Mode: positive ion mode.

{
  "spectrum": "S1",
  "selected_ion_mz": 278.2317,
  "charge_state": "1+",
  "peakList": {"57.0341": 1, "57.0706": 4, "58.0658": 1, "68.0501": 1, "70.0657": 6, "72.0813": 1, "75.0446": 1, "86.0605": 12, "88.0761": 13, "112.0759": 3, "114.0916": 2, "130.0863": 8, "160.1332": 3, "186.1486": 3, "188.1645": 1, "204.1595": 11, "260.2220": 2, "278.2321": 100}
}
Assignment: Likely formula C14H31NO4 ([M+H]+, ion C14H32NO4+). Confidence 0.99. RT 2.4 min.
Ranked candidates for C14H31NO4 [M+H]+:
- 1-butoxy-3-[(3-butoxy-2-hydroxypropyl)amino]propan-2-ol, CCCCOCC(O)CNCC(O)COCCCC, p=0.44
- none of these, p=0.56
Peak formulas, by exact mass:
- m/z 57.0341 C3H5O+
- m/z 57.0706 C4H9+
- m/z 58.0658 C3H8N+
- m/z 68.0501 C4H6N+
- m/z 70.0657 C4H8N+
- m/z 72.0813 C4H10N+
- m/z 75.0446 C3H7O2+
- m/z 86.0605 C4H8NO+
- m/z 88.0761 C4H10NO+
- m/z 112.0759 C6H10NO+
- m/z 114.0916 C6H12NO+
- m/z 130.0863 C6H12NO2+
- m/z 160.1332 C8H18NO2+
- m/z 188.1645 C10H22NO2+
- m/z 204.1595 C10H22NO3+
- m/z 260.2220 C14H30NO3+
- m/z 278.2321 precursor

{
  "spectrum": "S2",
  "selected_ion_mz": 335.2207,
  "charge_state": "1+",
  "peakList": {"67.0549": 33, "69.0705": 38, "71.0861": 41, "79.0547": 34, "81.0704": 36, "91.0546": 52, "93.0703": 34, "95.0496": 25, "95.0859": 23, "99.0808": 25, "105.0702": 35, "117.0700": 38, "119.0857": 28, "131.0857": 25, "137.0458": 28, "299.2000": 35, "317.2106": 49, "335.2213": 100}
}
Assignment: Ion formula C20H31O4+; adduct and structure open. Confidence 1.00. RT 2.6 min.
Peak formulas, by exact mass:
- m/z 67.0549 C5H7+
- m/z 69.0705 C5H9+
- m/z 71.0861 C5H11+
- m/z 79.0547 C6H7+
- m/z 81.0704 C6H9+
- m/z 91.0546 C7H7+
- m/z 93.0703 C7H9+
- m/z 95.0496 C6H7O+
- m/z 95.0859 C7H11+
- m/z 99.0808 C6H11O+
- m/z 105.0702 C8H9+
- m/z 117.0700 C9H9+
- m/z 119.0857 C9H11+
- m/z 131.0857 C10H11+
- m/z 299.2000 C20H27O2+
- m/z 317.2106 C20H29O3+
- m/z 335.2213 precursor

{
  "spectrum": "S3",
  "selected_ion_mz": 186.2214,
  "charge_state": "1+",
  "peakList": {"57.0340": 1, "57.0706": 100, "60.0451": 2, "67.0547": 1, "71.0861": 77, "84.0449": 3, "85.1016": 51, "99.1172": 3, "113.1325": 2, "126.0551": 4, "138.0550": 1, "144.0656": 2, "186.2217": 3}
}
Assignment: Ion formula C12H28N+; adduct and structure open. Class: Organonitrogen compounds. Confidence 1.00. RT 2.6 min.
Peak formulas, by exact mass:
- m/z 57.0706 C4H9+
- m/z 71.0861 C5H11+
- m/z 85.1016 C6H13+
- m/z 186.2217 precursor

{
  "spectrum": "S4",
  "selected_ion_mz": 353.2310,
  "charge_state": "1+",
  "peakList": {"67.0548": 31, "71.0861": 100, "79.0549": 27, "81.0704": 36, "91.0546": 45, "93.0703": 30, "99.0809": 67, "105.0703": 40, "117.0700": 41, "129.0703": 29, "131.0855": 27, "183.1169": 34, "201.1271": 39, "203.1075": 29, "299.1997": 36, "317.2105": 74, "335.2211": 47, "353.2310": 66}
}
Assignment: Level 3: C20H32O5 | [M+H]+ | 15-keto Prostaglandin E1 or isomer | CCCCCC(=O)C=CC1C(O)CC(=O)C1CCCCCCC(=O)O Alternative with the same formula: 13,14-dihydro-15-keto Prostaglandin D2 (CCCCCC(=O)CCC1C(=O)CC(O)C1CC=CCCCC(=O)O). Class: Fatty Acyls. RT 2.6 min.
Peak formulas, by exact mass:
- m/z 71.0861 C5H11+
- m/z 79.0549 C6H7+
- m/z 81.0704 C6H9+
- m/z 91.0546 C7H7+
- m/z 99.0809 C6H11O+
- m/z 105.0703 C8H9+
- m/z 117.0700 C9H9+
- m/z 129.0703 C10H9+
- m/z 131.0855 C10H11+
- m/z 183.1169 C14H15+
- m/z 317.2105 C20H29O3+
- m/z 335.2211 C20H31O4+
- m/z 353.2310 precursor

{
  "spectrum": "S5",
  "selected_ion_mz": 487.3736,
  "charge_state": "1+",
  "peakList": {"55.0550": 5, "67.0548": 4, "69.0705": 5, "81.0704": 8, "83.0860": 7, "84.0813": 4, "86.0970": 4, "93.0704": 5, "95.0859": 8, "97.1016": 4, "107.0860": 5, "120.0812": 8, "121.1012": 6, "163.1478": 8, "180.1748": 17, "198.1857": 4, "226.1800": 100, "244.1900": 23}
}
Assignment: Ion formula C26H51N2O6+; adduct and structure open. Class: Fatty Acyls. Confidence 0.98. RT 2.6 min.
Peak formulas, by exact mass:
- m/z 55.0550 C4H7+
- m/z 67.0548 C5H7+
- m/z 69.0705 C5H9+
- m/z 81.0704 C6H9+
- m/z 83.0860 C6H11+
- m/z 84.0813 C5H10N+
- m/z 86.0970 C5H12N+
- m/z 93.0704 C7H9+
- m/z 95.0859 C7H11+
- m/z 97.1016 C7H13+
- m/z 107.0860 C8H11+
- m/z 120.0812 C8H10N+
- m/z 121.1012 C9H13+
- m/z 163.1478 C12H19+
- m/z 180.1748 C12H22N+
- m/z 198.1857 C12H24NO+
- m/z 226.1800 C13H24NO2+

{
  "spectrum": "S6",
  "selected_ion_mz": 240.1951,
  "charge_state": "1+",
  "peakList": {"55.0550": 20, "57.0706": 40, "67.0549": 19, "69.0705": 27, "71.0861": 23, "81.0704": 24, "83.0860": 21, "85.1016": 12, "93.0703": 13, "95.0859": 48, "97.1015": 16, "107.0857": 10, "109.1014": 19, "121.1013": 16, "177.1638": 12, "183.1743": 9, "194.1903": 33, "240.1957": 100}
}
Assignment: Ion formula C14H26NO2+; adduct and structure open. Confidence 1.00. RT 2.7 min.
Peak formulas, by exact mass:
- m/z 55.0550 C4H7+
- m/z 57.0706 C4H9+
- m/z 67.0549 C5H7+
- m/z 69.0705 C5H9+
- m/z 71.0861 C5H11+
- m/z 81.0704 C6H9+
- m/z 83.0860 C6H11+
- m/z 85.1016 C6H13+
- m/z 93.0703 C7H9+
- m/z 95.0859 C7H11+
- m/z 97.1015 C7H13+
- m/z 107.0857 C8H11+
- m/z 109.1014 C8H13+
- m/z 121.1013 C9H13+
- m/z 177.1638 C13H21+
- m/z 183.1743 C12H23O+
- m/z 194.1903 C13H24N+
- m/z 240.1957 precursor

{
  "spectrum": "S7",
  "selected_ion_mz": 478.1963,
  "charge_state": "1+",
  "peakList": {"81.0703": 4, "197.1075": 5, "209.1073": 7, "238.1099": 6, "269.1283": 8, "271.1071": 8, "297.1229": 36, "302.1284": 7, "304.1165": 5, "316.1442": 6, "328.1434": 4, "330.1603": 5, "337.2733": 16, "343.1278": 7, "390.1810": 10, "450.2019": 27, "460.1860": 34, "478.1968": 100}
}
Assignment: Ion formula C26H28N3O6+; adduct and structure open. Class: Tetrapyrroles and derivatives. Confidence 0.99. RT 2.7 min.
Peak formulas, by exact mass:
- m/z 81.0703 C6H9+
- m/z 197.1075 C13H13N2+
- m/z 209.1073 C14H13N2+
- m/z 238.1099 C15H14N2O+•
- m/z 269.1283 C16H17N2O2+
- m/z 271.1071 C15H15N2O3+
- m/z 297.1229 C17H17N2O3+
- m/z 302.1284 C19H16N3O+
- m/z 316.1442 C20H18N3O+
- m/z 328.1434 C18H20N2O4+•
- m/z 330.1603 C21H20N3O+
- m/z 390.1810 C23H24N3O3+
- m/z 450.2019 C25H28N3O5+
- m/z 460.1860 C26H26N3O5+
- m/z 478.1968 precursor

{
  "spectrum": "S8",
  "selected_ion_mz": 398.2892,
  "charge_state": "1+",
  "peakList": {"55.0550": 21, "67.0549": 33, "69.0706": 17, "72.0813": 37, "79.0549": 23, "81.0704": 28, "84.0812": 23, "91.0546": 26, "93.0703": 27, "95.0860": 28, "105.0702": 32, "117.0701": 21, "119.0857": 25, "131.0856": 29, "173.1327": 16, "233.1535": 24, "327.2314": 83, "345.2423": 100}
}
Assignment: Ion formula C22H40NO5+; adduct and structure open. Class: Fatty Acyls. Confidence 1.00. RT 2.7 min.
Peak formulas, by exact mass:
- m/z 55.0550 C4H7+
- m/z 67.0549 C5H7+
- m/z 69.0706 C5H9+
- m/z 79.0549 C6H7+
- m/z 81.0704 C6H9+
- m/z 91.0546 C7H7+
- m/z 93.0703 C7H9+
- m/z 95.0860 C7H11+
- m/z 105.0702 C8H9+
- m/z 117.0701 C9H9+
- m/z 119.0857 C9H11+
- m/z 131.0856 C10H11+
- m/z 173.1327 C13H17+
- m/z 327.2314 C22H31O2+
- m/z 345.2423 C22H33O3+

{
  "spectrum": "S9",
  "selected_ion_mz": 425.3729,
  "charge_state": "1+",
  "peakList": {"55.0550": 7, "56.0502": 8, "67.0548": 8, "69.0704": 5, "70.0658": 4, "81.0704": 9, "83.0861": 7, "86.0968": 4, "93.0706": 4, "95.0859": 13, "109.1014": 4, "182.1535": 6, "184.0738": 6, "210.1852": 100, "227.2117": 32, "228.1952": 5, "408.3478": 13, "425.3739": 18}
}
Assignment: Best ion formula, uncertain: C25H49N2O3+. Confidence 0.83. RT 2.8 min.
Peak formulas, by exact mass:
- m/z 55.0550 C4H7+
- m/z 56.0502 C3H6N+
- m/z 67.0548 C5H7+
- m/z 69.0704 C5H9+
- m/z 81.0704 C6H9+
- m/z 83.0861 C6H11+
- m/z 95.0859 C7H11+
- m/z 109.1014 C8H13+
- m/z 182.1535 C11H20NO+
- m/z 210.1852 C13H24NO+
- m/z 227.2117 C13H27N2O+
- m/z 408.3478 C25H46NO3+
- m/z 425.3739 precursor

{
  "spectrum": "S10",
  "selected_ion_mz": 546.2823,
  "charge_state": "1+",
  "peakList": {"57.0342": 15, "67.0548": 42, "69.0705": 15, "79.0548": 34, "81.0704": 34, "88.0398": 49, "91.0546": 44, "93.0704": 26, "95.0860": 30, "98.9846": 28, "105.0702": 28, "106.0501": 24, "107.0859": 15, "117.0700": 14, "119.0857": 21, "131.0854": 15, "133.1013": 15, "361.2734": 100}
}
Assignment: Ion formula C26H45NO9P+; adduct and structure open. Class: Glycerophospholipids. Confidence 0.99. RT 2.8 min.
Peak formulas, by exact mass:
- m/z 57.0342 C3H5O+
- m/z 67.0548 C5H7+
- m/z 69.0705 C5H9+
- m/z 79.0548 C6H7+
- m/z 81.0704 C6H9+
- m/z 88.0398 C3H6NO2+
- m/z 91.0546 C7H7+
- m/z 93.0704 C7H9+
- m/z 95.0860 C7H11+
- m/z 98.9846 H4O4P+
- m/z 105.0702 C8H9+
- m/z 106.0501 C3H8NO3+
- m/z 107.0859 C8H11+
- m/z 117.0700 C9H9+
- m/z 119.0857 C9H11+
- m/z 131.0854 C10H11+
- m/z 133.1013 C10H13+
- m/z 361.2734 C23H37O3+

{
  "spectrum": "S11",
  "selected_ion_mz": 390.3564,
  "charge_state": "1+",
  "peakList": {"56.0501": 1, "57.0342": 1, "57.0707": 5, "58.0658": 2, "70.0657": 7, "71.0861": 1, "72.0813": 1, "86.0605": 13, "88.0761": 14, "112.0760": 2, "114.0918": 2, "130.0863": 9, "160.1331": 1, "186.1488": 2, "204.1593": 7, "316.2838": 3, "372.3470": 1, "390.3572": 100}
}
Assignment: Ion formula C22H48NO4+; adduct and structure open. Confidence 0.99. RT 2.9 min.
Peak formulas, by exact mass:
- m/z 56.0501 C3H6N+
- m/z 57.0342 C3H5O+
- m/z 57.0707 C4H9+
- m/z 58.0658 C3H8N+
- m/z 70.0657 C4H8N+
- m/z 71.0861 C5H11+
- m/z 72.0813 C4H10N+
- m/z 86.0605 C4H8NO+
- m/z 88.0761 C4H10NO+
- m/z 112.0760 C6H10NO+
- m/z 114.0918 C6H12NO+
- m/z 130.0863 C6H12NO2+
- m/z 160.1331 C8H18NO2+
- m/z 186.1488 C10H20NO2+
- m/z 204.1593 C10H22NO3+
- m/z 372.3470 C22H46NO3+
- m/z 390.3572 precursor

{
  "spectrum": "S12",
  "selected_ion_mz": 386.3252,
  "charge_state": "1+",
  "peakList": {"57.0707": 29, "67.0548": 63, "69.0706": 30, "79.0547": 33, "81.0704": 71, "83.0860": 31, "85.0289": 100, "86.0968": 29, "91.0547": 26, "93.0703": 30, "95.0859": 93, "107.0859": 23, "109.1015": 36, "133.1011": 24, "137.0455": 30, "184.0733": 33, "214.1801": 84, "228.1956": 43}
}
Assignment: Level 4: C22H44NO4+. RT 2.9 min.
Peak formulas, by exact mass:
- m/z 57.0707 C4H9+
- m/z 67.0548 C5H7+
- m/z 69.0706 C5H9+
- m/z 79.0547 C6H7+
- m/z 81.0704 C6H9+
- m/z 83.0860 C6H11+
- m/z 85.0289 C4H5O2+
- m/z 86.0968 C5H12N+
- m/z 91.0547 C7H7+
- m/z 93.0703 C7H9+
- m/z 95.0859 C7H11+
- m/z 107.0859 C8H11+
- m/z 109.1015 C8H13+
- m/z 133.1011 C10H13+
- m/z 214.1801 C12H24NO2+
- m/z 228.1956 C13H26NO2+

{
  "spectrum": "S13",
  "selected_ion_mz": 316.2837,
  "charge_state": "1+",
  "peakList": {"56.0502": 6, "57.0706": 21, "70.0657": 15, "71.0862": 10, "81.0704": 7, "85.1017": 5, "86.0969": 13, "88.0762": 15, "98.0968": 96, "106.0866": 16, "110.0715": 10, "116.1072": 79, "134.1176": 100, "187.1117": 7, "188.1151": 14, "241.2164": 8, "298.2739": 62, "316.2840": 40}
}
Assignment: Ion formula C18H38NO3+; adduct and structure open. Class: Fatty Acyls. Confidence 1.00. RT 2.9 min.
Peak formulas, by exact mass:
- m/z 56.0502 C3H6N+
- m/z 57.0706 C4H9+
- m/z 70.0657 C4H8N+
- m/z 71.0862 C5H11+
- m/z 81.0704 C6H9+
- m/z 85.1017 C6H13+
- m/z 86.0969 C5H12N+
- m/z 88.0762 C4H10NO+
- m/z 98.0968 C6H12N+
- m/z 106.0866 C4H12NO2+
- m/z 116.1072 C6H14NO+
- m/z 134.1176 C6H16NO2+
- m/z 241.2164 C15H29O2+
- m/z 298.2739 C18H36NO2+
- m/z 316.2840 precursor

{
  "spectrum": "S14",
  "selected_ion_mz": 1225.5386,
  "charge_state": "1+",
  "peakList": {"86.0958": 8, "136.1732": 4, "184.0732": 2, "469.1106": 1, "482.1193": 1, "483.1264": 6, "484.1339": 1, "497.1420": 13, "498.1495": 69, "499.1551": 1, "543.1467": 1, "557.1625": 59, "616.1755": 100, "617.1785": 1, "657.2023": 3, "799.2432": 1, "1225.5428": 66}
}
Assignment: Unassigned. RT 2.9 min.

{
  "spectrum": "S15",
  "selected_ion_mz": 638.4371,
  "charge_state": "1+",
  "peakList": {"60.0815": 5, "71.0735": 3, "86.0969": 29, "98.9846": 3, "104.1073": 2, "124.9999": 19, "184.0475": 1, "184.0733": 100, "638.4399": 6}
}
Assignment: Ion formula C32H65NO9P+; adduct and structure open. Class: Glycerophospholipids. Confidence 0.98. RT 3.0 min.
Peak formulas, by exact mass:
- m/z 60.0815 C3H10N+
- m/z 86.0969 C5H12N+
- m/z 124.9999 C2H6O4P+
- m/z 184.0733 C5H15NO4P+
- m/z 638.4399 precursor

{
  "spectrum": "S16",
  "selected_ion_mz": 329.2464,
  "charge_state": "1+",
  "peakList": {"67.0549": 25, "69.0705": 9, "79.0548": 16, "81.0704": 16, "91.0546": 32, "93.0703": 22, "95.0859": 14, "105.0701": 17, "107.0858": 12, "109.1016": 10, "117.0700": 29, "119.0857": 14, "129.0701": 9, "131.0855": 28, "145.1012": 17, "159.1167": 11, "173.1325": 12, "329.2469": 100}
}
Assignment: FA 22:6, C22H32O2, [M+H]+ (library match). Belongs to fatty acid. RT 3.0 min.
Peak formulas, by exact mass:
- m/z 67.0549 C5H7+
- m/z 69.0705 C5H9+
- m/z 79.0548 C6H7+
- m/z 81.0704 C6H9+
- m/z 91.0546 C7H7+
- m/z 93.0703 C7H9+
- m/z 95.0859 C7H11+
- m/z 105.0701 C8H9+
- m/z 107.0858 C8H11+
- m/z 109.1016 C8H13+
- m/z 117.0700 C9H9+
- m/z 119.0857 C9H11+
- m/z 129.0701 C10H9+
- m/z 131.0855 C10H11+
- m/z 145.1012 C11H13+
- m/z 159.1167 C12H15+
- m/z 173.1325 C13H17+
- m/z 329.2469 precursor

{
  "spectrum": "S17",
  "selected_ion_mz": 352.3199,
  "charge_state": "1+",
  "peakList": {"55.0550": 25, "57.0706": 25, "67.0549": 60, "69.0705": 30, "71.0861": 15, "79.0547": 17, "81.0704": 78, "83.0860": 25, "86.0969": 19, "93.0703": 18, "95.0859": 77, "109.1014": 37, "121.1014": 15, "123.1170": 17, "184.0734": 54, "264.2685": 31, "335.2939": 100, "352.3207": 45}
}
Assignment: C22H42NO2+ fits the precursor and fragments; [M+H]+ of C22H41NO2. Structure not assigned. RT 3.2 min.
Peak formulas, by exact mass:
- m/z 55.0550 C4H7+
- m/z 57.0706 C4H9+
- m/z 67.0549 C5H7+
- m/z 69.0705 C5H9+
- m/z 71.0861 C5H11+
- m/z 79.0547 C6H7+
- m/z 81.0704 C6H9+
- m/z 83.0860 C6H11+
- m/z 86.0969 C5H12N+
- m/z 93.0703 C7H9+
- m/z 95.0859 C7H11+
- m/z 109.1014 C8H13+
- m/z 121.1014 C9H13+
- m/z 123.1170 C9H15+
- m/z 264.2685 C18H34N+
- m/z 335.2939 C22H39O2+
- m/z 352.3207 precursor

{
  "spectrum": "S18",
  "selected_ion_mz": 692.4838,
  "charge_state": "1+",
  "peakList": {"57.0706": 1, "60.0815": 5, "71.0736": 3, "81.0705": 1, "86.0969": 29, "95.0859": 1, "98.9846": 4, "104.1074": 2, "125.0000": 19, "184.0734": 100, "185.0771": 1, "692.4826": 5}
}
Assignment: Ion formula C36H71NO9P+; adduct and structure open. Class: Glycerophospholipids. Confidence 0.97. RT 3.3 min.
Peak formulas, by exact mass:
- m/z 60.0815 C3H10N+
- m/z 86.0969 C5H12N+
- m/z 125.0000 C2H6O4P+
- m/z 184.0734 C5H15NO4P+
- m/z 692.4826 precursor

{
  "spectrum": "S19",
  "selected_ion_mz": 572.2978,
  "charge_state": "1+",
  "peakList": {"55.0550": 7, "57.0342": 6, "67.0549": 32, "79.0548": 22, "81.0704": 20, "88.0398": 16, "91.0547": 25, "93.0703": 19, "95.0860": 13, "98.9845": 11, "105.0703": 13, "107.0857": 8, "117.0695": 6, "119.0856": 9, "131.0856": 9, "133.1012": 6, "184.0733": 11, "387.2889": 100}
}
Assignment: Lipid LPS 22:5 (C28H46NO9P, [M+H]+); chains and positions are not fixed. Confidence 0.91. RT 3.3 min.
Peak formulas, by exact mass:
- m/z 55.0550 C4H7+
- m/z 57.0342 C3H5O+
- m/z 67.0549 C5H7+
- m/z 79.0548 C6H7+
- m/z 81.0704 C6H9+
- m/z 88.0398 C3H6NO2+
- m/z 91.0547 C7H7+
- m/z 93.0703 C7H9+
- m/z 95.0860 C7H11+
- m/z 98.9845 H4O4P+
- m/z 105.0703 C8H9+
- m/z 107.0857 C8H11+
- m/z 117.0695 C9H9+
- m/z 119.0856 C9H11+
- m/z 131.0856 C10H11+
- m/z 133.1012 C10H13+
- m/z 184.0733 C5H15NO4P+
- m/z 387.2889 C25H39O3+

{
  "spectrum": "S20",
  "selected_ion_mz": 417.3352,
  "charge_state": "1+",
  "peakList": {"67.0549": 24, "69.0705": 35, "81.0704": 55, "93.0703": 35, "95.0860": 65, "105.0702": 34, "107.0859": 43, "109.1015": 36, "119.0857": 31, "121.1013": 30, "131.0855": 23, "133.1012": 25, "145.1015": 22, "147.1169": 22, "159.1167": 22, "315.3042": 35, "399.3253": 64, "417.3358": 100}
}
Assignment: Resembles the [M+H-H2O]+ spectrum of cholestan-6-oxo-3,5-diol (LMST01010126) (CC(C)CCCC(C)C1CCC2C3CC(=O)C4(O)CC(O)CCC4(C)C3CCC12C, m/z 401.3414); the precursor differs by +O. Ion formula C27H45O3+. The link is tentative. RT 3.3 min.
Peak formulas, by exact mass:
- m/z 67.0549 C5H7+
- m/z 69.0705 C5H9+
- m/z 81.0704 C6H9+
- m/z 93.0703 C7H9+
- m/z 95.0860 C7H11+
- m/z 105.0702 C8H9+
- m/z 107.0859 C8H11+
- m/z 109.1015 C8H13+
- m/z 119.0857 C9H11+
- m/z 121.1013 C9H13+
- m/z 131.0855 C10H11+
- m/z 133.1012 C10H13+
- m/z 145.1015 C11H13+
- m/z 147.1169 C11H15+
- m/z 159.1167 C12H15+
- m/z 399.3253 C27H43O2+
- m/z 417.3358 precursor

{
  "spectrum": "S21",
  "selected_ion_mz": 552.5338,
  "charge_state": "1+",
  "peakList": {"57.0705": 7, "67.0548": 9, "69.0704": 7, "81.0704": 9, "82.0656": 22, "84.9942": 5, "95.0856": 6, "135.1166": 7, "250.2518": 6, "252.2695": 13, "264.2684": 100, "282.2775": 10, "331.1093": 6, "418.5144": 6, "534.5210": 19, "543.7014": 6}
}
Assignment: Likely formula C35H69NO3 ([M+H]+, ion C35H70NO3+). Class: Sphingolipids. Confidence 0.96. RT 4.2 min.
Peak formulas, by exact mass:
- m/z 57.0705 C4H9+
- m/z 67.0548 C5H7+
- m/z 69.0704 C5H9+
- m/z 81.0704 C6H9+
- m/z 82.0656 C5H8N+
- m/z 95.0856 C7H11+
- m/z 135.1166 C10H15+
- m/z 252.2695 C17H34N+
- m/z 264.2684 C18H34N+

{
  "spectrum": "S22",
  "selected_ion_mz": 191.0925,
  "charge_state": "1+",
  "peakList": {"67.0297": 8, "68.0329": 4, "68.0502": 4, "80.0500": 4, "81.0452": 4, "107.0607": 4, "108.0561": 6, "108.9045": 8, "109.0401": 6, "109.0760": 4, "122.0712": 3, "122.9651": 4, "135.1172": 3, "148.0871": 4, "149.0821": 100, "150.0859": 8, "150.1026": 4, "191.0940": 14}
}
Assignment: Ion formula C9H11N4O+; adduct and structure open. Confidence 0.99. RT 5.3 min.
Peak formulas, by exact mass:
- m/z 67.0297 C3H3N2+
- m/z 108.0561 C5H6N3+
- m/z 109.0401 C5H5N2O+
- m/z 109.0760 C6H9N2+
- m/z 149.0821 C7H9N4+
- m/z 191.0940 precursor

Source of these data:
Organism: Golden Syrian hamster
MS platform: Q Exactive Plus
Preparation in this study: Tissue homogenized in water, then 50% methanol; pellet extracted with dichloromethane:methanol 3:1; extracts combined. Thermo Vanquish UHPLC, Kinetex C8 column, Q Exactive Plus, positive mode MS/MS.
Material: spleen
Method: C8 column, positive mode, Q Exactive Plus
Treatment: no antibiotics
Health: uninfected
Title: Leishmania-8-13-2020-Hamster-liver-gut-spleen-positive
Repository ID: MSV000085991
